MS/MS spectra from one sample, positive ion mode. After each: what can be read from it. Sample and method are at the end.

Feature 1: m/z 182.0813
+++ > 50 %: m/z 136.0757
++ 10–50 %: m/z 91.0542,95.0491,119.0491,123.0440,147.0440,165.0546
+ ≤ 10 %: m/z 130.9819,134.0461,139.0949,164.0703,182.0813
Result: Tyrosine, C9H11NO3, [M+H]+, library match (level 2). SMILES NC(Cc1ccc(O)cc1)C(=O)O. Class: Carboxylic acids and derivatives. Retention time: 1.5 min.
Peak assignments: 91.0542: C7H7+ loss of C2H5NO3 | 95.0491: C6H7O+ loss of C3H5NO2 | 119.0491: C8H7O+ loss of CH5NO2 | 123.0440: C7H7O2+ loss of C2H5NO | 136.0757: C8H10NO+ loss of CH2O2 | 147.0440: C9H7O2+ loss of H2O + NH3 | 165.0546: C9H9O3+ loss of NH3 | 182.0813: C9H12NO3+ precursor

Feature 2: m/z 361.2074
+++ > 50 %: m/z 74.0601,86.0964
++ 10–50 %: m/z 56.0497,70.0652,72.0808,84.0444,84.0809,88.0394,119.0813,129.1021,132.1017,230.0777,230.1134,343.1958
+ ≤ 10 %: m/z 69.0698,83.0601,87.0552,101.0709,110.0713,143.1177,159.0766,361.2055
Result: Ion C15H29N4O6+, likely [M+H]+ of C15H28N4O6; structure open. Retention time: 1.5 min.
Peak assignments: 56.0497: C3H6N+ | 69.0698: C5H9+ | 70.0652: C4H8N+ | 72.0808: C4H10N+ | 74.0601: C3H8NO+ | 83.0601: C4H7N2+ | 84.0444: C4H6NO+ | 84.0809: C5H10N+ | 86.0964: C5H12N+ | 87.0552: C3H7N2O+ | 88.0394: C3H6NO2+ | 101.0709: C4H9N2O+ | 110.0713: C5H8N3+ | 119.0813: C4H11N2O2+ | 129.1021: C6H13N2O+ | 132.1017: C6H14NO2+ | 143.1177: C7H15N2O+ | 159.0766: C6H11N2O3+ | 230.0777: C8H12N3O5+ loss of C7H17NO | 230.1134: C9H16N3O4+ loss of C6H13NO2 | 361.2055: C15H29N4O6+ precursor

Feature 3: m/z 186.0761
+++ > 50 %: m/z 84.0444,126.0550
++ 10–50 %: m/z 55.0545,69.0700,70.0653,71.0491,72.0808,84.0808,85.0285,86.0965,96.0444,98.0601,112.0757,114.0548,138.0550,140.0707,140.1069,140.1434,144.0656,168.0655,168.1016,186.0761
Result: Composition C8H12NO4+; not identified further. Retention time: 1.6 min.
Peak assignments: 55.0545: C4H7+ loss of C4H5NO4 | 69.0700: C5H9+ loss of C3H3NO4 | 70.0653: C4H8N+ loss of C4H4O4 | 71.0491: C4H7O+ loss of C4H5NO3 | 72.0808: C4H10N+ loss of C4H2O4 | 84.0444: C4H6NO+ loss of C4H6O3 | 84.0808: C5H10N+ loss of C3H2O4 | 85.0285: C4H5O2+ loss of C4H7NO2 | 86.0965: C5H12N+ loss of C3O4 | 96.0444: C5H6NO+ loss of C3H6O3 | 98.0601: C5H8NO+ loss of C3H4O3 | 112.0757: C6H10NO+ loss of C2H2O3 | 114.0548: C5H8NO2+ loss of C3H4O2 | 126.0550: C6H8NO2+ loss of C2H4O2 | 138.0550: C7H8NO2+ loss of CH4O2 | 140.0707: C7H10NO2+ loss of CH2O2 | 144.0656: C6H10NO3+ loss of C2H2O | 168.0655: C8H10NO3+ loss of H2O | 186.0761: C8H12NO4+ precursor
Chance of each structure: CC(=O)NC1C2OCC(O2)C(O)C1O as [M+H-H2O]+ 0.08 | N-Acetyl-D-Mannosamine, CC(=O)NC(C=O)C(O)C(O)C(O)CO as [M+H-2H2O]+ 0.03 | none of these 0.89

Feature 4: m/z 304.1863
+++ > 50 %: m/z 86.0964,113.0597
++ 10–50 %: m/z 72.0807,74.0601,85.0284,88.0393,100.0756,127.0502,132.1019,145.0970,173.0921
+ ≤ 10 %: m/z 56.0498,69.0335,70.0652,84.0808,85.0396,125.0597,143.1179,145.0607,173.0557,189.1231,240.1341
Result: Ion C13H26N3O5+, likely [M+H]+ of C13H25N3O5; structure open. Retention time: 1.6 min.
Peak assignments: 56.0498: C3H6N+ | 69.0335: C4H5O+ | 70.0652: C4H8N+ | 72.0807: C4H10N+ | 74.0601: C3H8NO+ | 84.0808: C5H10N+ | 85.0284: C4H5O2+ | 85.0396: C3H5N2O+ | 86.0964: C5H12N+ | 88.0393: C3H6NO2+ | 100.0756: C5H10NO+ | 113.0597: C6H9O2+ loss of C7H17N3O3 | 125.0597: C7H9O2+ loss of C6H17N3O3 | 127.0502: C5H7N2O2+ loss of C8H19NO3 | 132.1019: C6H14NO2+ loss of C7H12N2O3 | 143.1179: C7H15N2O+ loss of C6H11NO4 | 145.0607: C5H9N2O3+ loss of C8H17NO2 | 145.0970: C6H13N2O2+ loss of C7H13NO3 | 173.0557: C6H9N2O4+ loss of C7H17NO | 173.0921: C7H13N2O3+ loss of C6H13NO2 | 189.1231: C8H17N2O3+ loss of C5H9NO2 | 240.1341: C11H18N3O3+ loss of C2H8O2
Chance of each structure for C13H25N3O5 [M+H]+: Thr-Ala-Ile, CCC(C)C(NC(=O)C(C)NC(=O)C(N)C(C)O)C(=O)O 0.23 | Ala-Thr-Ile, CCC(C)C(NC(=O)C(NC(=O)C(C)N)C(C)O)C(=O)O 0.03 | none of these 0.74

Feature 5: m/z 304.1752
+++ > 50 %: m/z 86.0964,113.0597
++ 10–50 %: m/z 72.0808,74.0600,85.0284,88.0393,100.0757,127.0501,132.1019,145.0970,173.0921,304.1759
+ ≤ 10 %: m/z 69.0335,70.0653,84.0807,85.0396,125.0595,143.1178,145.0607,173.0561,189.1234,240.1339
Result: Composition C14H26NO6+; not identified further. Retention time: 1.6 min.
Peak assignments: 69.0335: C4H5O+ | 85.0284: C4H5O2+ | 113.0597: C6H9O2+ loss of C8H17NO4 | 125.0595: C7H9O2+ loss of C7H17NO4 | 304.1759: C14H26NO6+ precursor

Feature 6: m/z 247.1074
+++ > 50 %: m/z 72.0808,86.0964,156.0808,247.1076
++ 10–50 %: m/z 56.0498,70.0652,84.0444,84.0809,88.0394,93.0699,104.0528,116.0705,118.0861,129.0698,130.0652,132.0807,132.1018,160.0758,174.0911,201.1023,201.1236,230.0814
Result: Composition C13H15N2O3+; not identified further. Retention time: 1.6 min.
Peak assignments: 56.0498: C3H6N+ loss of C10H9NO3 | 70.0652: C4H8N+ loss of C9H7NO3 | 72.0808: C4H10N+ loss of C9H5NO3 | 84.0444: C4H6NO+ loss of C9H9NO2 | 84.0809: C5H10N+ loss of C8H5NO3 | 88.0394: C3H6NO2+ loss of C10H9NO | 93.0699: C7H9+ loss of C6H6N2O3 | 116.0705: C5H10NO2+ loss of C8H5NO | 129.0698: C10H9+ loss of C3H6N2O3 | 130.0652: C9H8N+ loss of C4H7NO3 | 132.0807: C9H10N+ loss of C4H5NO3 | 156.0808: C11H10N+ loss of C2H5NO3 | 160.0758: C10H10NO+ loss of C3H5NO2 | 174.0911: C11H12NO+ loss of C2H3NO2 | 201.1023: C12H13N2O+ loss of CH2O2 | 230.0814: C13H12NO3+ loss of NH3 | 247.1076: C13H15N2O3+ precursor

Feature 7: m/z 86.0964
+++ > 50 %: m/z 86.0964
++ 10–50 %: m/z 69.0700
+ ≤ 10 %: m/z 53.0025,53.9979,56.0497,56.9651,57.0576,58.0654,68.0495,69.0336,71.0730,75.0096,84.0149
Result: Composition C5H12N+; not identified further. May be an in-source fragment. Retention time: 1.7 min.
Peak assignments: 56.0497: C3H6N+ loss of C2H6 | 58.0654: C3H8N+ loss of C2H4 | 69.0700: C5H9+ loss of NH3 | 86.0964: C5H12N+ precursor

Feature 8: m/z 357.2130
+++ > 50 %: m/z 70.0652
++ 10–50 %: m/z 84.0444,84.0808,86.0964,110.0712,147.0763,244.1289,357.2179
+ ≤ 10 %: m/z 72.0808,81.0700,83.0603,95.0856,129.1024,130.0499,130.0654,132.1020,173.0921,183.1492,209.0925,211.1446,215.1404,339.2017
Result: Ion C16H29N4O5+, likely [M+H]+ of C16H28N4O5; structure open. Retention time: 1.7 min.
Peak assignments: 70.0652: C4H8N+ | 72.0808: C4H10N+ | 81.0700: C6H9+ | 83.0603: C4H7N2+ | 84.0444: C4H6NO+ | 84.0808: C5H10N+ | 86.0964: C5H12N+ | 95.0856: C7H11+ | 110.0712: C5H8N3+ | 129.1024: C6H13N2O+ | 130.0499: C5H8NO3+ | 130.0654: C9H8N+ | 132.1020: C6H14NO2+ | 147.0763: C5H11N2O3+ | 173.0921: C7H13N2O3+ loss of C9H16N2O2 | 183.1492: C10H19N2O+ loss of C6H10N2O4 | 209.0925: C10H13N2O3+ loss of C6H16N2O2 | 211.1446: C11H19N2O2+ loss of C5H10N2O3 | 244.1289: C10H18N3O4+ loss of C6H11NO | 339.2017: C16H27N4O4+ loss of H2O
Chance of each structure for C16H28N4O5 [M+H]+: Gln-Pro-Ile, CCC(C)C(NC(=O)C1CCCN1C(=O)C(N)CCC(N)=O)C(=O)O 0.11 | Gln-Ile-Pro, CCC(C)C(NC(=O)C(N)CCC(N)=O)C(=O)N1CCCC1C(=O)O 0.06 | none of these 0.83

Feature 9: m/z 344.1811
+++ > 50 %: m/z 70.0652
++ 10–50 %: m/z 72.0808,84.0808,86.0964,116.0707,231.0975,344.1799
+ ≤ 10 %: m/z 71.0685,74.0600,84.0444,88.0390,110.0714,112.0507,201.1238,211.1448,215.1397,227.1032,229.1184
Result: Ion C15H26N3O6+, likely [M+H]+ of C15H25N3O6; structure open. Likely class: Polypeptides. Retention time: 1.7 min.
Peak assignments: 70.0652: C4H8N+ | 72.0808: C4H10N+ | 84.0444: C4H6NO+ | 84.0808: C5H10N+ | 86.0964: C5H12N+ | 110.0714: C5H8N3+ | 112.0507: C4H6N3O+ | 116.0707: C5H10NO2+ | 231.0975: C9H15N2O5+ loss of C6H11NO | 344.1799: C15H26N3O6+ precursor
Chance of each structure for C15H25N3O6 [M+H]+: Ile-Asp-Pro, CCC(C)C(N)C(=O)NC(CC(=O)O)C(=O)N1CCCC1C(=O)O 0.49 | Leu-Asp-Pro, CC(C)CC(N)C(=O)NC(CC(=O)O)C(=O)N1CCCC1C(=O)O 0.11 | none of these 0.40

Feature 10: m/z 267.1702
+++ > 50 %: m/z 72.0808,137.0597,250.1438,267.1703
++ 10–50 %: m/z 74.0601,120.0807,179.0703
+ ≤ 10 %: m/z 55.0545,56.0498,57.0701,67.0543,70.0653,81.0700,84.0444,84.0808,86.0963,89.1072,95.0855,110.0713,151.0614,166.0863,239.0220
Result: Composition C14H23N2O3+; not identified further. Likely class: Phenols. Retention time: 1.8 min.
Peak assignments: 56.0498: C3H6N+ | 72.0808: C4H10N+ loss of C10H13NO3 | 74.0601: C3H8NO+ loss of C11H15NO2 | 84.0808: C5H10N+ loss of C9H13NO3 | 86.0963: C5H12N+ loss of C9H11NO3 | 120.0807: C8H10N+ loss of C6H13NO3 | 137.0597: C8H9O2+ loss of C6H14N2O | 166.0863: C9H12NO2+ loss of C5H11NO | 179.0703: C10H11O3+ loss of C4H12N2 | 250.1438: C14H20NO3+ loss of NH3 | 267.1703: C14H23N2O3+ precursor

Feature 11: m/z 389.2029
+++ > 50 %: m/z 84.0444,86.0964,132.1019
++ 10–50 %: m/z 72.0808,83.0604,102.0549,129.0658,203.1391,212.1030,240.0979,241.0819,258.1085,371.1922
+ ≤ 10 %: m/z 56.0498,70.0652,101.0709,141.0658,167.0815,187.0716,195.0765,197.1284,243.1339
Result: Ion C16H29N4O7+, likely [M+H]+ of C16H28N4O7; structure open. Likely class: Carboxylic acids and derivatives. Retention time: 1.8 min.
Peak assignments: 56.0498: C3H6N+ | 70.0652: C4H8N+ | 72.0808: C4H10N+ | 83.0604: C4H7N2+ | 84.0444: C4H6NO+ | 86.0964: C5H12N+ | 101.0709: C4H9N2O+ | 102.0549: C4H8NO2+ | 129.0658: C5H9N2O2+ | 132.1019: C6H14NO2+ | 141.0658: C6H9N2O2+ | 167.0815: C8H11N2O2+ | 187.0716: C7H11N2O4+ | 195.0765: C9H11N2O3+ loss of C7H18N2O4 | 197.1284: C10H17N2O2+ loss of C6H12N2O5 | 203.1391: C9H19N2O3+ loss of C7H10N2O4 | 212.1030: C9H14N3O3+ loss of C7H15NO4 | 240.0979: C10H14N3O4+ loss of C6H15NO3 | 241.0819: C10H13N2O5+ loss of C6H16N2O2 | 243.1339: C11H19N2O4+ loss of C5H10N2O3 | 258.1085: C10H16N3O5+ loss of C6H13NO2 | 371.1922: C16H27N4O6+ loss of H2O
Chance of each structure for C16H28N4O7 [M+H]+: Gln-Glu-Leu, CC(C)CC(NC(=O)C(CCC(=O)O)NC(=O)C(N)CCC(N)=O)C(=O)O 0.34 | Gln-Glu-Ile, CCC(C)C(NC(=O)C(CCC(=O)O)NC(=O)C(N)CCC(N)=O)C(=O)O 0.09 | Glu-Gln-Leu, CC(C)CC(NC(=O)C(CCC(N)=O)NC(=O)C(N)CCC(=O)O)C(=O)O 0.08 | none of these 0.49

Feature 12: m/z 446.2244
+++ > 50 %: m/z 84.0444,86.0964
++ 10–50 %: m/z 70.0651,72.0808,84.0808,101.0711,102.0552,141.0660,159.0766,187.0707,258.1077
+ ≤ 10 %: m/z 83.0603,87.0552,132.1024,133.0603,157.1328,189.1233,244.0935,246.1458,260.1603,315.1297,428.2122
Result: Ion C18H32N5O8+, likely [M+H]+ of C18H31N5O8; structure open. Retention time: 1.8 min.
Peak assignments: 70.0651: C4H8N+ | 72.0808: C4H10N+ | 83.0603: C4H7N2+ | 84.0444: C4H6NO+ | 84.0808: C5H10N+ | 86.0964: C5H12N+ | 87.0552: C3H7N2O+ | 101.0711: C4H9N2O+ | 102.0552: C4H8NO2+ | 132.1024: C6H14NO2+ | 133.0603: C4H9N2O3+ | 141.0660: C6H9N2O2+ | 157.1328: C8H17N2O+ | 159.0766: C6H11N2O3+ | 187.0707: C7H11N2O4+ | 189.1233: C8H17N2O3+ | 244.0935: C9H14N3O5+ | 258.1077: C10H16N3O5+ loss of C8H16N2O3 | 260.1603: C11H22N3O4+ loss of C7H10N2O4 | 315.1297: C12H19N4O6+ loss of C6H13NO2 | 428.2122: C18H30N5O7+ loss of H2O

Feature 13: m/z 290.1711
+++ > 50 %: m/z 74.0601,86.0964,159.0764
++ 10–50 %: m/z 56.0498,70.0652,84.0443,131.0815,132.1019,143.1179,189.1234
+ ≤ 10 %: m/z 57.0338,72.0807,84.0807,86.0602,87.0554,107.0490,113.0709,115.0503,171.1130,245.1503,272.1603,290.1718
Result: Ion C12H24N3O5+, likely [M+H]+ of C12H23N3O5; structure open. Likely class: Carboxylic acids and derivatives. Retention time: 1.8 min.
Peak assignments: 56.0498: C3H6N+ | 70.0652: C4H8N+ | 74.0601: C3H8NO+ | 84.0443: C4H6NO+ | 84.0807: C5H10N+ | 86.0602: C4H8NO+ | 86.0964: C5H12N+ | 113.0709: C5H9N2O+ loss of C7H15NO4 | 131.0815: C5H11N2O2+ loss of C7H13NO3 | 132.1019: C6H14NO2+ loss of C6H10N2O3 | 143.1179: C7H15N2O+ loss of C5H9NO4 | 159.0764: C6H11N2O3+ loss of C6H13NO2 | 189.1234: C8H17N2O3+ loss of C4H7NO2 | 272.1603: C12H22N3O4+ loss of H2O | 290.1718: C12H24N3O5+ precursor
Chance of each structure for C12H23N3O5 [M+H]+: Thr-Gly-Leu, CC(C)CC(NC(=O)CNC(=O)C(N)C(C)O)C(=O)O 0.29 | Thr-Gly-Ile, CCC(C)C(NC(=O)CNC(=O)C(N)C(C)O)C(=O)O 0.13 | none of these 0.58

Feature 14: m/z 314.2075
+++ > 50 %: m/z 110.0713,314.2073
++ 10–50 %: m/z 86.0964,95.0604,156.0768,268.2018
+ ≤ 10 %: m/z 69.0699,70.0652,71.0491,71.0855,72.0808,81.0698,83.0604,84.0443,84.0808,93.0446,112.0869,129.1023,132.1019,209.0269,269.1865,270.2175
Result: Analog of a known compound (CCCCCCCCC(=O)NC(Cc1c[nH]cn1)C(=O)O); mass difference +18.0106, +H2O. That gives C15H28N3O4+. Reads as water added: a hydrated form, or a less dehydrated ion of the same compound. Treat the relationship as a lead only. Retention time: 1.9 min.
Peak assignments: 70.0652: C4H8N+ | 71.0491: C4H7O+ | 72.0808: C4H10N+ | 81.0698: C6H9+ | 83.0604: C4H7N2+ | 84.0443: C4H6NO+ | 84.0808: C5H10N+ | 86.0964: C5H12N+ | 93.0446: C5H5N2+ | 95.0604: C5H7N2+ | 110.0713: C5H8N3+ | 112.0869: C5H10N3+ | 129.1023: C6H13N2O+ loss of C9H15NO3 | 156.0768: C6H10N3O2+ loss of C9H18O2 | 268.2018: C14H26N3O2+ loss of CH2O2 | 269.1865: C14H25N2O3+ loss of CH3NO | 270.2175: C14H28N3O2+ loss of CO2 | 314.2073: C15H28N3O4+ precursor

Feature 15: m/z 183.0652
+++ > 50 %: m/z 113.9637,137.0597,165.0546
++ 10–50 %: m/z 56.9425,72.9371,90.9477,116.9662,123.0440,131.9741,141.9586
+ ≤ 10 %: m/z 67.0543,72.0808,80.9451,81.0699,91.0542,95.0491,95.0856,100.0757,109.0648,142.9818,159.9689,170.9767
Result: Ion C9H11O4+, likely [M+H]+ of C9H10O4; structure open. Retention time: 1.9 min.
Peak assignments: 67.0543: C5H7+ loss of C4H4O4 | 81.0699: C6H9+ loss of C3H2O4 | 91.0542: C7H7+ loss of C2H4O4 | 95.0491: C6H7O+ loss of C3H4O3 | 95.0856: C7H11+ loss of C2O4 | 109.0648: C7H9O+ loss of C2H2O3 | 123.0440: C7H7O2+ loss of C2H4O2 | 137.0597: C8H9O2+ loss of CH2O2 | 165.0546: C9H9O3+ loss of H2O
Chance of each structure for C9H10O4 [M+H]+: 3,5-Dihydroxyphenylpropionoic acid, O=C(O)CCc1cc(O)cc(O)c1 0.49 | Dictyofuran A, Cc1cc2c(o1)CC(O)C(O)C2=O 0.04 | none of these 0.47

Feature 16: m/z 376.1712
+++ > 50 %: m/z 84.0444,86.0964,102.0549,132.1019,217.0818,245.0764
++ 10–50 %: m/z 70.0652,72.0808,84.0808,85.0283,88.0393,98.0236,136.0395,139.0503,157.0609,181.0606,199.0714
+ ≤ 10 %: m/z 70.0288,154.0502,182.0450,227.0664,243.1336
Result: Ion C15H26N3O8+, likely [M+H]+ of C15H25N3O8; structure open. Likely class: Polypeptides. Retention time: 1.9 min.
Peak assignments: 70.0288: C3H4NO+ | 70.0652: C4H8N+ | 72.0808: C4H10N+ | 84.0444: C4H6NO+ | 84.0808: C5H10N+ | 85.0283: C4H5O2+ | 86.0964: C5H12N+ | 88.0393: C3H6NO2+ | 98.0236: C4H4NO2+ | 102.0549: C4H8NO2+ | 132.1019: C6H14NO2+ | 136.0395: C7H6NO2+ | 139.0503: C6H7N2O2+ | 154.0502: C7H8NO3+ | 157.0609: C6H9N2O3+ | 181.0606: C8H9N2O3+ loss of C7H17NO5 | 182.0450: C8H8NO4+ loss of C7H18N2O4 | 199.0714: C8H11N2O4+ loss of C7H15NO4 | 217.0818: C8H13N2O5+ loss of C7H13NO3 | 227.0664: C9H11N2O5+ loss of C6H15NO3 | 243.1336: C11H19N2O4+ loss of C4H7NO4 | 245.0764: C9H13N2O6+ loss of C6H13NO2
Chance of each structure for C15H25N3O8 [M+H]+: Asp-Glu-Leu, CC(C)CC(NC(=O)C(CCC(=O)O)NC(=O)C(N)CC(=O)O)C(=O)O 0.10 | Asp-Glu-Ile, CCC(C)C(NC(=O)C(CCC(=O)O)NC(=O)C(N)CC(=O)O)C(=O)O 0.07 | Glu-Asp-Ile, CCC(C)C(NC(=O)C(CC(=O)O)NC(=O)C(N)CCC(=O)O)C(=O)O 0.04 | none of these 0.79

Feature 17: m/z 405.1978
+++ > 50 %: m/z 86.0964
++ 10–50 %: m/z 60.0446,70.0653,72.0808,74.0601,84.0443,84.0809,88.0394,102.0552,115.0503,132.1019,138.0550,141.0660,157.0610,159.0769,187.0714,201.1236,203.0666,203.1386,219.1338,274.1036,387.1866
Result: Ion C16H29N4O8+, likely [M+H]+ of C16H28N4O8; structure open. Likely class: Polypeptides. Retention time: 1.9 min.
Peak assignments: 60.0446: C2H6NO+ | 70.0653: C4H8N+ | 72.0808: C4H10N+ | 74.0601: C3H8NO+ | 84.0443: C4H6NO+ | 84.0809: C5H10N+ | 86.0964: C5H12N+ | 88.0394: C3H6NO2+ | 102.0552: C4H8NO2+ | 115.0503: C4H7N2O2+ | 132.1019: C6H14NO2+ | 138.0550: C7H8NO2+ | 141.0660: C6H9N2O2+ | 157.0610: C6H9N2O3+ | 159.0769: C6H11N2O3+ | 187.0714: C7H11N2O4+ | 201.1236: C9H17N2O3+ | 203.0666: C7H11N2O5+ | 203.1386: C9H19N2O3+ | 219.1338: C9H19N2O4+ loss of C7H10N2O4 | 274.1036: C10H16N3O6+ loss of C6H13NO2 | 387.1866: C16H27N4O7+ loss of H2O

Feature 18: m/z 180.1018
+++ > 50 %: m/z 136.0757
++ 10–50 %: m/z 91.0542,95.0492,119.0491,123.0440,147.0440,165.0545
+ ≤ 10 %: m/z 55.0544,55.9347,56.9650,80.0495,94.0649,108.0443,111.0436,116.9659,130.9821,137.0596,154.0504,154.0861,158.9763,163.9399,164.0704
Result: Composition C10H14NO2+; not identified further. Retention time: 1.9 min.
Peak assignments: 80.0495: C5H6N+ loss of C5H8O2 | 91.0542: C7H7+ loss of C3H7NO2 | 95.0492: C6H7O+ loss of C4H7NO | 111.0436: C6H7O2+ loss of C4H7N | 119.0491: C8H7O+ loss of C2H7NO | 123.0440: C7H7O2+ loss of C3H7N | 136.0757: C8H10NO+ loss of C2H4O | 137.0596: C8H9O2+ loss of C2H5N | 154.0861: C8H12NO2+ loss of C2H2 | 164.0704: C9H10NO2+ loss of CH4

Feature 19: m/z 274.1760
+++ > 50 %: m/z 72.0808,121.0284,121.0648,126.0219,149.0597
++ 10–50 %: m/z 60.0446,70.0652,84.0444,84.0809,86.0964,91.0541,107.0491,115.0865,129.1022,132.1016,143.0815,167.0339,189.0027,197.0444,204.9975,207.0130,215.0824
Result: Ion C12H24N3O4+, likely [M+H]+ of C12H23N3O4; structure open. Retention time: 1.9 min.
Peak assignments: 60.0446: C2H6NO+ | 70.0652: C4H8N+ | 72.0808: C4H10N+ | 84.0444: C4H6NO+ loss of C8H18N2O3 | 84.0809: C5H10N+ loss of C7H14N2O4 | 86.0964: C5H12N+ loss of C7H12N2O4 | 91.0541: C7H7+ loss of C5H17N3O4 | 107.0491: C7H7O+ loss of C5H17N3O3 | 115.0865: C5H11N2O+ loss of C7H13NO3 | 121.0284: C7H5O2+ loss of C5H19N3O2 | 121.0648: C8H9O+ loss of C4H15N3O3 | 129.1022: C6H13N2O+ loss of C6H11NO3 | 132.1016: C6H14NO2+ loss of C6H10N2O2 | 143.0815: C6H11N2O2+ loss of C6H13NO2 | 149.0597: C9H9O2+ loss of C3H15N3O2

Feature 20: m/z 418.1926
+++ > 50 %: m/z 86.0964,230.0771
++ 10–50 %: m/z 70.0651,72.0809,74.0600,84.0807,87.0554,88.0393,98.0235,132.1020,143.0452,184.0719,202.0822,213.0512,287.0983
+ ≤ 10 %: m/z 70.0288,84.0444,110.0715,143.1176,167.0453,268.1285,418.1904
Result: Ion C16H28N5O8+, likely [M+H]+ of C16H27N5O8; structure open. Likely class: Polypeptides. Retention time: 1.9 min.
Peak assignments: 70.0288: C3H4NO+ | 70.0651: C4H8N+ | 72.0809: C4H10N+ | 74.0600: C3H8NO+ | 84.0444: C4H6NO+ | 84.0807: C5H10N+ | 86.0964: C5H12N+ | 87.0554: C3H7N2O+ | 88.0393: C3H6NO2+ | 98.0235: C4H4NO2+ | 110.0715: C5H8N3+ | 132.1020: C6H14NO2+ | 143.0452: C5H7N2O3+ | 143.1176: C7H15N2O+ | 167.0453: C7H7N2O3+ | 184.0719: C7H10N3O3+ | 202.0822: C7H12N3O4+ | 213.0512: C8H9N2O5+ | 230.0771: C8H12N3O5+ loss of C8H16N2O3 | 268.1285: C12H18N3O4+ loss of C4H10N2O4 | 287.0983: C10H15N4O6+ loss of C6H13NO2 | 418.1904: C16H28N5O8+ precursor
Chance of each structure for C16H27N5O8 [M+H]+: CC(C)CC(NC(=O)CNC(=O)C(CC(=O)O)NC(=O)C(N)CC(N)=O)C(=O)O (in silico) 0.15 | CCC(C)C(NC(=O)CNC(=O)C(CC(=O)O)NC(=O)C(N)CC(N)=O)C(=O)O (in silico) 0.05 | none of these 0.80

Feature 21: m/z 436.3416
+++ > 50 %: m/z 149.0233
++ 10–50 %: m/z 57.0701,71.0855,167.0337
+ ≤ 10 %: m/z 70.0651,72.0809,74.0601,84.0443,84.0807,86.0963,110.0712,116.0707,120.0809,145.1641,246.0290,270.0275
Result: Ion C26H46NO4+, likely [M+NH4]+ of C26H42O4; structure open. Likely class: Benzene and substituted derivatives. Retention time: 1.9 min.
Peak assignments: 57.0701: C4H9+ | 71.0855: C5H11+ | 149.0233: C8H5O3+ | 167.0337: C8H7O4+

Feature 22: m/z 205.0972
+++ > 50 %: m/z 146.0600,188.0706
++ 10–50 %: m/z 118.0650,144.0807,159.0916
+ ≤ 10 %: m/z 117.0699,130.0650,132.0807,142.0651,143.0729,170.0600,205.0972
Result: [M+H]+ of Tryptophan (C11H12N2O2); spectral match. c1ccc2[nH]cc(CC(N)C(=O)O)c2c1. Belongs to Indoles and derivatives. Retention time: 1.9 min.
Peak assignments: 117.0699: C9H9+ loss of C2H4N2O2 | 118.0650: C8H8N+ from *c1c[nH]c2ccccc12 | 130.0650: C9H8N+ indolylmethyl (quinolinium) | 132.0807: C9H10N+ from *Cc1c[nH]c2ccccc12 | 142.0651: C10H8N+ loss of CH5NO2 | 144.0807: C10H10N+ loss of CH3NO2 | 146.0600: C9H8NO+ loss of C2H5NO | 159.0916: C10H11N2+ tryptophan immonium | 170.0600: C11H8NO+ loss of H2O + NH3 | 188.0706: C11H10NO2+ loss of NH3 | 205.0972: C11H13N2O2+ precursor

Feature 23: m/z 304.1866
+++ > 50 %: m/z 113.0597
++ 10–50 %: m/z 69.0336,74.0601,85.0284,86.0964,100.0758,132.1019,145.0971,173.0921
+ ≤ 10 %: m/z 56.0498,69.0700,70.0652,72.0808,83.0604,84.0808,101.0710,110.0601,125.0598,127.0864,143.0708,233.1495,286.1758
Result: Ion C13H26N3O5+, likely [M+H]+ of C13H25N3O5; structure open. Retention time: 2.0 min.
Peak assignments: 56.0498: C3H6N+ | 69.0336: C4H5O+ | 69.0700: C5H9+ | 70.0652: C4H8N+ | 72.0808: C4H10N+ | 74.0601: C3H8NO+ | 83.0604: C4H7N2+ | 84.0808: C5H10N+ | 85.0284: C4H5O2+ | 86.0964: C5H12N+ | 100.0758: C5H10NO+ | 101.0710: C4H9N2O+ | 110.0601: C6H8NO+ loss of C7H18N2O4 | 113.0597: C6H9O2+ loss of C7H17N3O3 | 125.0598: C7H9O2+ loss of C6H17N3O3 | 127.0864: C6H11N2O+ loss of C7H15NO4 | 132.1019: C6H14NO2+ loss of C7H12N2O3 | 143.0708: C7H11O3+ loss of C6H15N3O2 | 145.0971: C6H13N2O2+ loss of C7H13NO3 | 173.0921: C7H13N2O3+ loss of C6H13NO2 | 233.1495: C10H21N2O4+ loss of C3H5NO | 286.1758: C13H24N3O4+ loss of H2O
Chance of each structure for C13H25N3O5 [M+H]+: Thr-Ala-Ile, CCC(C)C(NC(=O)C(C)NC(=O)C(N)C(C)O)C(=O)O 0.23 | Ala-Thr-Ile, CCC(C)C(NC(=O)C(NC(=O)C(C)N)C(C)O)C(=O)O 0.03 | none of these 0.74

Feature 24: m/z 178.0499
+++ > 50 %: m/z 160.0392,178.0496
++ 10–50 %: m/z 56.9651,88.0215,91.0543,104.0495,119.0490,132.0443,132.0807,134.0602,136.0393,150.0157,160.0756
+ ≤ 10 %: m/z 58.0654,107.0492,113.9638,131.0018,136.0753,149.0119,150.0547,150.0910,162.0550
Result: Composition C9H8NO3+; not identified further. Retention time: 2.1 min.
Peak assignments: 91.0543: C7H7+ loss of C2HNO3 | 104.0495: C7H6N+ loss of C2H2O3 | 107.0492: C7H7O+ loss of C2HNO2 | 119.0490: C8H7O+ loss of CHNO2 | 132.0443: C8H6NO+ loss of CH2O2 | 134.0602: C8H8NO+ loss of CO2 | 136.0393: C7H6NO2+ loss of C2H2O | 150.0547: C8H8NO2+ loss of CO | 160.0392: C9H6NO2+ loss of H2O | 178.0496: C9H8NO3+ precursor
Chance of each structure: N-Acetyl Mesalazine, CC(=O)Nc1ccc(O)c(C(=O)O)c1 as [M+H-H2O]+ 0.06 | 2-hydroxy-1H-indole-3-carboxylic acid, O=C(O)c1c(O)[nH]c2ccccc12 as [M+H]+ 0.05 | Dermadin, [C-]#[N+]C1=CC2OC2(C=CC(=O)O)C1 as [M+H]+ 0.04 | none of these 0.85

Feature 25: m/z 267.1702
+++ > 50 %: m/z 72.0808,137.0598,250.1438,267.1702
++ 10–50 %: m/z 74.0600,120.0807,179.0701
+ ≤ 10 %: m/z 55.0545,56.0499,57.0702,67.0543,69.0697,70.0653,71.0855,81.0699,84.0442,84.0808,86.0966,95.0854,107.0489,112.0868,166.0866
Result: Composition C14H23N2O3+; not identified further. Retention time: 2.1 min.
Peak assignments: 55.0545: C4H7+ | 56.0499: C3H6N+ | 57.0702: C4H9+ | 67.0543: C5H7+ | 70.0653: C4H8N+ loss of C10H15NO3 | 72.0808: C4H10N+ loss of C10H13NO3 | 74.0600: C3H8NO+ loss of C11H15NO2 | 81.0699: C6H9+ loss of C8H14N2O3 | 84.0808: C5H10N+ loss of C9H13NO3 | 86.0966: C5H12N+ loss of C9H11NO3 | 95.0854: C7H11+ loss of C7H12N2O3 | 120.0807: C8H10N+ loss of C6H13NO3 | 137.0598: C8H9O2+ loss of C6H14N2O | 166.0866: C9H12NO2+ loss of C5H11NO | 179.0701: C10H11O3+ loss of C4H12N2 | 250.1438: C14H20NO3+ loss of NH3 | 267.1702: C14H23N2O3+ precursor

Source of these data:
Organism or sample type: Mus musculus
MS platform: Q Exactive
Study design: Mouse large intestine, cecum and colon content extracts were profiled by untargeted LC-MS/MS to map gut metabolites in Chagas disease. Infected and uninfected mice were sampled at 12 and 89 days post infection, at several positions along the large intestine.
Treatment: Trypanosoma cruzi infection
Time: 89 days post infection
Method: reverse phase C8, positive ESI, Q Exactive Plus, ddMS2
Material: colon contents
Study: Mice GIMap Large-Intestine Positive
MassIVE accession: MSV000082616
